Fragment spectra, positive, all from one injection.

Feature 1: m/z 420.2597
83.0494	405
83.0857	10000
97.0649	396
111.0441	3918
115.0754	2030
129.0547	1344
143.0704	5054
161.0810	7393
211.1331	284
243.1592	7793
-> Likely formula C20H34O8 ([M+NH4]+, ion C20H38NO8+). Confidence 1.00. Retention 10.1 min.
Peak assignments: 243.1592: C13H23O4+; 161.0810: C7H13O4+; 143.0704: C7H11O3+; 129.0547: C6H9O3+; 115.0754: C6H11O2+; 111.0441: C6H7O2+; 83.0857: C6H11+; 83.0494: C5H7O+

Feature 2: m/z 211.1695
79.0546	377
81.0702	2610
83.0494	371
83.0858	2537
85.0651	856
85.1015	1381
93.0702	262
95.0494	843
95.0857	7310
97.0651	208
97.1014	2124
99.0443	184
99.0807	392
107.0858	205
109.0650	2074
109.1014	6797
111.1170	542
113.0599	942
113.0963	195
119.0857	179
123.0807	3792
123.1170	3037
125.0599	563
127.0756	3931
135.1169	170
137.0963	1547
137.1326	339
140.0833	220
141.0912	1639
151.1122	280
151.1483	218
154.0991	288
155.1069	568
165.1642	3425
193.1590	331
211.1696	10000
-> Likely formula C13H22O2 ([M+H]+, ion C13H23O2+). Confidence 0.99. Retention 10.1 min.
Peak assignments: 211.1696: C13H23O2+ (precursor); 193.1590: C13H21O+; 165.1642: C12H21+; 155.1069: C9H15O2+; 141.0912: C8H13O2+; 137.1326: C10H17+; 137.0963: C9H13O+; 127.0756: C7H11O2+; 125.0599: C7H9O2+; 123.1170: C9H15+; 123.0807: C8H11O+; 113.0599: C6H9O2+; 111.1170: C8H15+; 109.1014: C8H13+; 109.0650: C7H9O+; 99.0807: C6H11O+; 97.1014: C7H13+; 95.0857: C7H11+; 95.0494: C6H7O+; 85.1015: C6H13+; 85.0651: C5H9O+; 83.0858: C6H11+; 83.0494: C5H7O+; 81.0702: C6H9+; 79.0546: C6H7+

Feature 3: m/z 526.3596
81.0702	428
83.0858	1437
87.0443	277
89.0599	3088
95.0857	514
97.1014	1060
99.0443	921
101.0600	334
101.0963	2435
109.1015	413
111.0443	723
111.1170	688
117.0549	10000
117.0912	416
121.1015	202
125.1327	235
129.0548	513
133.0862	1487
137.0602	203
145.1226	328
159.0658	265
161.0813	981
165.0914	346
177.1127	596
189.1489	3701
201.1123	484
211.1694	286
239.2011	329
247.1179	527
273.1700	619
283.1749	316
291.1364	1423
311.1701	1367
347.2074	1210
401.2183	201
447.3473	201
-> Likely formula C25H48O10 ([M+NH4]+, ion C25H52NO10+). Confidence 0.90. Retention 10.1 min.
Structure candidates for C25H48O10 [M+NH4]+, most likely first: bis[2-[2-(2-butoxyethoxy)ethoxy]ethyl] pentanedioate, CCCCOCCOCCOCCOC(=O)CCCC(=O)OCCOCCOCCOCCCC: 0.17; none of these: 0.83
Peak assignments: 311.1701: C13H27O8+; 273.1700: C14H25O5+; 247.1179: C11H19O6+; 201.1123: C10H17O4+; 189.1489: C10H21O3+; 177.1127: C8H17O4+; 161.0813: C7H13O4+; 133.0862: C6H13O3+; 129.0548: C6H9O3+; 117.0912: C6H13O2+; 117.0549: C5H9O3+; 111.1170: C8H15+; 111.0443: C6H7O2+; 109.1015: C8H13+; 101.0963: C6H13O+; 99.0443: C5H7O2+; 97.1014: C7H13+; 95.0857: C7H11+; 89.0599: C4H9O2+; 83.0858: C6H11+; 81.0702: C6H9+

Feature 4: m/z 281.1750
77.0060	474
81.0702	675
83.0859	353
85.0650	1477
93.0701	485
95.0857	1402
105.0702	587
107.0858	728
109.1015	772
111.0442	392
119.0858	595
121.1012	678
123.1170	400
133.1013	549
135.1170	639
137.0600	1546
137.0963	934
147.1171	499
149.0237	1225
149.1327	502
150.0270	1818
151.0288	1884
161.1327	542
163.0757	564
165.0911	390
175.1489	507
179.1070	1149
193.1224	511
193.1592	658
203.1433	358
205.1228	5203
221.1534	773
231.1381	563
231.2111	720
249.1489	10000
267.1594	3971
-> Likely formula C16H24O4 ([M+H]+, ion C16H25O4+). Confidence 0.94. Retention 10.1 min.
Peak assignments: 267.1594: C15H23O4+; 249.1489: C15H21O3+; 231.1381: C15H19O2+; 221.1534: C14H21O2+; 205.1228: C13H17O2+; 193.1592: C13H21O+; 193.1224: C12H17O2+; 179.1070: C11H15O2+; 175.1489: C13H19+; 163.0757: C10H11O2+; 161.1327: C12H17+; 149.1327: C11H17+; 149.0237: C8H5O3+; 147.1171: C11H15+; 137.0963: C9H13O+; 137.0600: C8H9O2+; 135.1170: C10H15+; 133.1013: C10H13+; 123.1170: C9H15+; 121.1012: C9H13+; 119.0858: C9H11+; 109.1015: C8H13+; 107.0858: C8H11+; 105.0702: C8H9+; 95.0857: C7H11+; 93.0701: C7H9+; 85.0650: C5H9O+; 81.0702: C6H9+

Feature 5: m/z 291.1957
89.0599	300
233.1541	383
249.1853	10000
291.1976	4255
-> Ion formula C18H27O3+; adduct and structure open. Confidence 1.00. Retention 10.1 min.
Peak assignments: 291.1976: C18H27O3+ (precursor); 249.1853: C16H25O2+

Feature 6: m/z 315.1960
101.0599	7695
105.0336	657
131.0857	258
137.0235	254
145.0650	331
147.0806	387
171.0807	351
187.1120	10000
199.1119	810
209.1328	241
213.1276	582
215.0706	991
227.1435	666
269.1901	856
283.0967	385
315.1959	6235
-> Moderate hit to 1,4a-dimethyl-9-oxo-7-propan-2-yl-3,4,10,10a-tetrahydro-2H-phenanthrene-1-carboxylic acid, CC(C)c1ccc2c(c1)C(=O)CC1C(C)(C(=O)O)CCCC21C; C20H26O3 as [M+H]+. The formula is firmer than the structure. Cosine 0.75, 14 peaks. Retention 10.1 min.
Peak assignments: 315.1959: C20H27O3+ (precursor); 269.1901: C19H25O+; 227.1435: C16H19O+; 213.1276: C15H17O+; 209.1328: C16H17+; 199.1119: C14H15O+; 187.1120: C13H15O+; 171.0807: C12H11O+; 147.0806: C10H11O+; 145.0650: C10H9O+; 131.0857: C10H11+

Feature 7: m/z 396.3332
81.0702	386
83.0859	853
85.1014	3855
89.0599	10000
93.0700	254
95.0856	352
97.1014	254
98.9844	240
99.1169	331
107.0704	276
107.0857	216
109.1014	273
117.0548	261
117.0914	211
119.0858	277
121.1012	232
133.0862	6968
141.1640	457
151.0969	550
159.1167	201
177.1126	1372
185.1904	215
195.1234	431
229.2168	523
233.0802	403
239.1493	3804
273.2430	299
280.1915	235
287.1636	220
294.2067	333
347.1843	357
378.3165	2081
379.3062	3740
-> Likely formula C20H42O6 ([M+NH4]+, ion C20H46NO6+). Confidence 0.95. Retention 10.2 min.
Structure candidates for C20H42O6 [M+NH4]+, most likely first: 2-[2-[2-[2-(2-decoxyethoxy)ethoxy]ethoxy]ethoxy]ethanol, CCCCCCCCCCOCCOCCOCCOCCOCCO: 0.52; CCCCC(C)CCCCOCCOCCOCCOCCOCCO: 0.06; CCCCCCC(C)CCOCCOCCOCCOCCOCCO: 0.05; CC(C)CCCCCCCOCCOCCOCCOCCOCCO: 0.04; CCCCCC(C)CCCOCCOCCOCCOCCOCCO: 0.04; none of these: 0.29
Peak assignments: 379.3062: C20H43O6+; 239.1493: C10H23O6+; 195.1234: C8H19O5+; 177.1126: C8H17O4+; 151.0969: C6H15O4+; 141.1640: C10H21+; 133.0862: C6H13O3+; 89.0599: C4H9O2+; 85.1014: C6H13+; 83.0859: C6H11+

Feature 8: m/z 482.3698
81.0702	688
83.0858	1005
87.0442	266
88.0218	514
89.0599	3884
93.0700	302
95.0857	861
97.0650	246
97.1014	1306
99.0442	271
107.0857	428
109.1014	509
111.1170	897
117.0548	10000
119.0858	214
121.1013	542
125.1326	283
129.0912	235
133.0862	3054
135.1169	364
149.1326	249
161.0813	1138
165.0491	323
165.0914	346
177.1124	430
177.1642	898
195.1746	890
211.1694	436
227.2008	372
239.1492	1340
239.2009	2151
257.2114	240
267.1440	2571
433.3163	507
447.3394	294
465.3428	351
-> Likely formula C24H48O8 ([M+NH4]+, ion C24H52NO8+). Confidence 0.96. Retention 10.2 min.
Peak assignments: 433.3163: C23H45O7+; 267.1440: C11H23O7+; 239.2009: C15H27O2+; 239.1492: C10H23O6+; 211.1694: C13H23O2+; 195.1746: C13H23O+; 177.1642: C13H21+; 177.1124: C8H17O4+; 161.0813: C7H13O4+; 133.0862: C6H13O3+; 121.1013: C9H13+; 117.0548: C5H9O3+; 111.1170: C8H15+; 109.1014: C8H13+; 107.0857: C8H11+; 97.1014: C7H13+; 95.0857: C7H11+; 89.0599: C4H9O2+; 83.0858: C6H11+; 81.0702: C6H9+

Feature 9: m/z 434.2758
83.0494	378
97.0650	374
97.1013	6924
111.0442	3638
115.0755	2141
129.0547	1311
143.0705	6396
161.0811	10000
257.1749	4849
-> Best ion formula, uncertain: C21H40NO8+. Another ion of the same compound would help confirm this. Confidence 0.76. Retention 10.2 min.
Peak assignments: 257.1749: C14H25O4+; 161.0811: C7H13O4+; 143.0705: C7H11O3+; 129.0547: C6H9O3+; 115.0755: C6H11O2+; 111.0442: C6H7O2+; 97.1013: C7H13+

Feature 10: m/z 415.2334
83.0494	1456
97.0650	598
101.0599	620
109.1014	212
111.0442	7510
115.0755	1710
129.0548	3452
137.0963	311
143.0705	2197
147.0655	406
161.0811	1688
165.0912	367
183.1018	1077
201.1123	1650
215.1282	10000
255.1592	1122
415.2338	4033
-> Ion formula C21H35O8+; adduct and structure open. Confidence 0.96. Retention 10.3 min.
Peak assignments: 415.2338: C21H35O8+ (precursor); 255.1592: C14H23O4+; 215.1282: C11H19O4+; 201.1123: C10H17O4+; 183.1018: C10H15O3+; 161.0811: C7H13O4+; 147.0655: C6H11O4+; 143.0705: C7H11O3+; 129.0548: C6H9O3+; 115.0755: C6H11O2+; 111.0442: C6H7O2+; 101.0599: C5H9O2+; 97.0650: C6H9O+; 83.0494: C5H7O+

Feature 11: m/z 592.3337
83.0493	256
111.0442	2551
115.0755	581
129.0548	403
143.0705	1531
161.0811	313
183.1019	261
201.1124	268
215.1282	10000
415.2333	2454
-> Likely formula C28H46O12 ([M+NH4]+, ion C28H50NO12+). Confidence 0.98. Retention 10.3 min.
Peak assignments: 415.2333: C21H35O8+; 215.1282: C11H19O4+; 143.0705: C7H11O3+; 129.0548: C6H9O3+; 115.0755: C6H11O2+; 111.0442: C6H7O2+

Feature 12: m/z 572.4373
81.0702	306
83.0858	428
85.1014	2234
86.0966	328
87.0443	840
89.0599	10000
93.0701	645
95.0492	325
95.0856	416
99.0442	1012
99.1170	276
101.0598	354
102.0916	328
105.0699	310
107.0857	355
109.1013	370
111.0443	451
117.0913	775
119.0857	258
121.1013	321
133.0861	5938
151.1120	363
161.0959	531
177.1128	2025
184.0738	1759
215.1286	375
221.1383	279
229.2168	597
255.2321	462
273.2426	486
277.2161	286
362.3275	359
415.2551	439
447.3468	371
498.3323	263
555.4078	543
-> Likely formula C28H58O10 ([M+NH4]+, ion C28H62NO10+). Confidence 0.93. Retention 10.3 min.
Structure candidates for C28H58O10 [M+NH4]+, most likely first: CCCCCCCCCCOCCOCCOCCOCCOCCOCCOCCOCCOCCO: 0.46; CC(C)CCCCCCCOCCOCCOCCOCCOCCOCCOCCOCCOCCO: 0.05; none of these: 0.49
Peak assignments: 415.2551: C18H39O10+; 273.2426: C16H33O3+; 255.2321: C16H31O2+; 229.2168: C14H29O2+; 184.0738: C9H12O4+•; 177.1128: C8H17O4+; 161.0959: C11H13O+; 133.0861: C6H13O3+; 117.0913: C6H13O2+; 111.0443: C6H7O2+; 99.0442: C5H7O2+; 95.0856: C7H11+; 93.0701: C7H9+; 89.0599: C4H9O2+; 87.0443: C4H7O2+; 85.1014: C6H13+; 83.0858: C6H11+

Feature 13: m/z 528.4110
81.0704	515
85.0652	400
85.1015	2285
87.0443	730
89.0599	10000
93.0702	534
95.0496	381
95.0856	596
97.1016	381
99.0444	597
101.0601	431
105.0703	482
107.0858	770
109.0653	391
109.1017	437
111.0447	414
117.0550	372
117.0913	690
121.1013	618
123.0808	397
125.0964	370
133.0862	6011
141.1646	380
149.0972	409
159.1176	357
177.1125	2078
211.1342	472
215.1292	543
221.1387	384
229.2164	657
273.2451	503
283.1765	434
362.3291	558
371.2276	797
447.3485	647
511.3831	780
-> Likely formula C26H54O9 ([M+NH4]+, ion C26H58NO9+). Likely class: Organooxygen compounds. Confidence 0.98. Retention 10.3 min.
Structure candidates for C26H54O9 [M+NH4]+, most likely first: CCCCCCCCCCOCCOCCOCCOCCOCCOCCOCCOCCO: 0.46; CC(C)CCCCCCCOCCOCCOCCOCCOCCOCCOCCOCCO: 0.05; none of these: 0.49
Peak assignments: 511.3831: C26H55O9+; 371.2276: C16H35O9+; 283.1765: C12H27O7+; 229.2164: C14H29O2+; 211.1342: C12H19O3+; 177.1125: C8H17O4+; 149.0972: C10H13O+; 133.0862: C6H13O3+; 121.1013: C9H13+; 117.0913: C6H13O2+; 111.0447: C6H7O2+; 109.1017: C8H13+; 107.0858: C8H11+; 105.0703: C8H9+; 101.0601: C5H9O2+; 99.0444: C5H7O2+; 95.0856: C7H11+; 93.0702: C7H9+; 89.0599: C4H9O2+; 87.0443: C4H7O2+; 85.1015: C6H13+; 85.0652: C5H9O+; 81.0704: C6H9+

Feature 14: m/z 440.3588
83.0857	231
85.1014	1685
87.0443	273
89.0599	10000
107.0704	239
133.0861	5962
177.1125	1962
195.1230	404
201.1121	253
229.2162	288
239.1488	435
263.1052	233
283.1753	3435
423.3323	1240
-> Likely formula C22H46O7 ([M+NH4]+, ion C22H50NO7+). Confidence 0.99. Retention 10.3 min.
Structure candidates for C22H46O7 [M+NH4]+, most likely first: CCCCCCCCCCOCCOCCOCCOCCOCCOCCO: 0.45; CC(C)CCCCCCCOCCOCCOCCOCCOCCOCCO: 0.06; none of these: 0.49
Peak assignments: 423.3323: C22H47O7+; 283.1753: C12H27O7+; 239.1488: C10H23O6+; 195.1230: C8H19O5+; 177.1125: C8H17O4+; 133.0861: C6H13O3+; 89.0599: C4H9O2+; 85.1014: C6H13+

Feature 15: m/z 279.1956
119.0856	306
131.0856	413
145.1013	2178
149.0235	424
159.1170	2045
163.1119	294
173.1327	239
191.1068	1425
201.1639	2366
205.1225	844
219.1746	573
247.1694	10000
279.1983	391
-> Ion formula C17H27O3+; adduct and structure open. Confidence 1.00. Retention 10.3 min.
Peak assignments: 279.1983: C17H27O3+ (precursor); 247.1694: C16H23O2+; 219.1746: C15H23O+; 205.1225: C13H17O2+; 201.1639: C15H21+; 191.1068: C12H15O2+; 159.1170: C12H15+; 145.1013: C11H13+; 131.0856: C10H11+

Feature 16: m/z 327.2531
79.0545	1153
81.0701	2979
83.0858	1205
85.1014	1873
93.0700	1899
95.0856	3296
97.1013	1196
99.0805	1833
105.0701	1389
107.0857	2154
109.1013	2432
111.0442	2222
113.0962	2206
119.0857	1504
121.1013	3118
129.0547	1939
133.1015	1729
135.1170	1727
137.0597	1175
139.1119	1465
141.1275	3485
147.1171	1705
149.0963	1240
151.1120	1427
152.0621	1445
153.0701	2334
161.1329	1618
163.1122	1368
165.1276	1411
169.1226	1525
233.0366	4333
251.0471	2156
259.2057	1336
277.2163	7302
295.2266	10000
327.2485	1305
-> Likely formula C19H34O4 ([M+H]+, ion C19H35O4+). Likely class: Fatty Acyls. Confidence 0.93. Retention 10.4 min.
Structure candidates for C19H34O4 [M+H]+, most likely first: methyl 9,12-dioxooctadecanoate, CCCCCCC(=O)CCC(=O)CCCCCCCC(=O)OC: 0.22; methyl 8,11-dioxooctadecanoate, CCCCCCCC(=O)CCC(=O)CCCCCCC(=O)OC: 0.03; none of these: 0.75
Peak assignments: 295.2266: C18H31O3+; 277.2163: C18H29O2+; 259.2057: C18H27O+; 169.1226: C10H17O2+; 165.1276: C11H17O+; 163.1122: C11H15O+; 161.1329: C12H17+; 151.1120: C10H15O+; 149.0963: C10H13O+; 147.1171: C11H15+; 141.1275: C9H17O+; 139.1119: C9H15O+; 137.0597: C8H9O2+; 135.1170: C10H15+; 133.1015: C10H13+; 129.0547: C6H9O3+; 121.1013: C9H13+; 119.0857: C9H11+; 113.0962: C7H13O+; 111.0442: C6H7O2+; 109.1013: C8H13+; 107.0857: C8H11+; 105.0701: C8H9+; 99.0805: C6H11O+; 97.1013: C7H13+; 95.0856: C7H11+; 93.0700: C7H9+; 85.1014: C6H13+; 83.0858: C6H11+; 81.0701: C6H9+; 79.0545: C6H7+

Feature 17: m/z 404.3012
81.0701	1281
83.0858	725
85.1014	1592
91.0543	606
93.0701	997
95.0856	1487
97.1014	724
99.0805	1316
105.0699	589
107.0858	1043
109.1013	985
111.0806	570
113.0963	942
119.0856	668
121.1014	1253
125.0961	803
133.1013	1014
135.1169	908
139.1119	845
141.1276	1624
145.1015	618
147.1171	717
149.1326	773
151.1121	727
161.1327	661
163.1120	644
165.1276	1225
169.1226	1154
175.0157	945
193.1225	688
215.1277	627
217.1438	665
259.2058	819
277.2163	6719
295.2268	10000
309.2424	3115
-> Likely formula C21H38O6 ([M+NH4]+, ion C21H42NO6+). Confidence 0.98. Retention 10.4 min.
Peak assignments: 309.2424: C19H33O3+; 295.2268: C18H31O3+; 277.2163: C18H29O2+; 259.2058: C18H27O+; 217.1438: C11H21O4+; 215.1277: C11H19O4+; 193.1225: C12H17O2+; 169.1226: C10H17O2+; 165.1276: C11H17O+; 163.1120: C11H15O+; 161.1327: C12H17+; 151.1121: C10H15O+; 149.1326: C11H17+; 147.1171: C11H15+; 145.1015: C11H13+; 141.1276: C9H17O+; 139.1119: C9H15O+; 135.1169: C10H15+; 133.1013: C10H13+; 125.0961: C8H13O+; 121.1014: C9H13+; 119.0856: C9H11+; 113.0963: C7H13O+; 111.0806: C7H11O+; 109.1013: C8H13+; 107.0858: C8H11+; 105.0699: C8H9+; 99.0805: C6H11O+; 97.1014: C7H13+; 95.0856: C7H11+; 93.0701: C7H9+; 91.0543: C7H7+; 85.1014: C6H13+; 83.0858: C6H11+; 81.0701: C6H9+

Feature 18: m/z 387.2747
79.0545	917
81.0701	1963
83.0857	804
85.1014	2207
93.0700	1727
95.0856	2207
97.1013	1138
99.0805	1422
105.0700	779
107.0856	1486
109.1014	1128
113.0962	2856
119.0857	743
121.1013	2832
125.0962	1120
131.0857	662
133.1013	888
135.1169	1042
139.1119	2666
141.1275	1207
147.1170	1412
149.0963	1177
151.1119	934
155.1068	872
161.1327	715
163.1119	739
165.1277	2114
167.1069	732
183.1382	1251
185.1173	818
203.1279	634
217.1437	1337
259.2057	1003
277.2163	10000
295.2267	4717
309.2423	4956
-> Ion formula C21H39O6+; adduct and structure open. Confidence 0.97. Retention 10.4 min.
Peak assignments: 309.2423: C19H33O3+; 295.2267: C18H31O3+; 277.2163: C18H29O2+; 259.2057: C18H27O+; 217.1437: C11H21O4+; 203.1279: C10H19O4+; 185.1173: C10H17O3+; 183.1382: C11H19O2+; 167.1069: C10H15O2+; 165.1277: C11H17O+; 163.1119: C11H15O+; 161.1327: C12H17+; 155.1068: C9H15O2+; 151.1119: C10H15O+; 149.0963: C10H13O+; 147.1170: C11H15+; 141.1275: C9H17O+; 139.1119: C9H15O+; 135.1169: C10H15+; 133.1013: C10H13+; 131.0857: C10H11+; 125.0962: C8H13O+; 121.1013: C9H13+; 119.0857: C9H11+; 113.0962: C7H13O+; 109.1014: C8H13+; 107.0856: C8H11+; 105.0700: C8H9+; 99.0805: C6H11O+; 97.1013: C7H13+; 95.0856: C7H11+; 93.0700: C7H9+; 85.1014: C6H13+; 83.0857: C6H11+; 81.0701: C6H9+; 79.0545: C6H7+

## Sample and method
Source given for the study: environmental samples
Acquired on: Q Exactive
Study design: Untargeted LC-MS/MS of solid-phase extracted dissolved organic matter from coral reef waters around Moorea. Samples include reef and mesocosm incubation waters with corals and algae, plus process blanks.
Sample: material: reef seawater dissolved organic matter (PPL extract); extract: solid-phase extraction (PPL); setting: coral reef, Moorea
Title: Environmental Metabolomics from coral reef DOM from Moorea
